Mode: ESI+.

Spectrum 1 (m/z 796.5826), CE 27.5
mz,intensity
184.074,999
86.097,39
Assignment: Best ion formula, uncertain: C45H83NO8P+. tR 12.3 min.
Peak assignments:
184.074 C5H15NO4P+

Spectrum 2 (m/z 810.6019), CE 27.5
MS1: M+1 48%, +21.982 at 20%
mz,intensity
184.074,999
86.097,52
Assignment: phosphatidylcholine; PC 38:4; C46H84NO8P; [M+H]+. tR 12.2 min.
Peak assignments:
86.097 C5H12N+
184.074 C5H15NO4P+

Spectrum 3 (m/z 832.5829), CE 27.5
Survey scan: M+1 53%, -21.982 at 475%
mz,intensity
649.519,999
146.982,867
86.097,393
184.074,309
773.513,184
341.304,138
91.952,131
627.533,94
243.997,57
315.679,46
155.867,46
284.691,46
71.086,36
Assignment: Likely formula C46H84NO8P ([M+Na]+, ion C46H84NNaO8P+). Class: Glycerophospholipids. (p = 0.96). tR 12.3 min.
Peak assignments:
86.097 C5H12N+
146.982 C2H5NaO4P+
341.304 C21H41O3+
773.513 C43H75NaO8P+

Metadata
Source: Mus musculus
MS platform: Thermo Q Exactive Orbitrap
Treatment: dimethyl fumarate
Material: blood plasma
Medium: high-fat diet
Sample: sample source: Plasma; chromatography: Reversed phase; Thermo Acclaim C30 (150 x 2.1mm,3um)
Data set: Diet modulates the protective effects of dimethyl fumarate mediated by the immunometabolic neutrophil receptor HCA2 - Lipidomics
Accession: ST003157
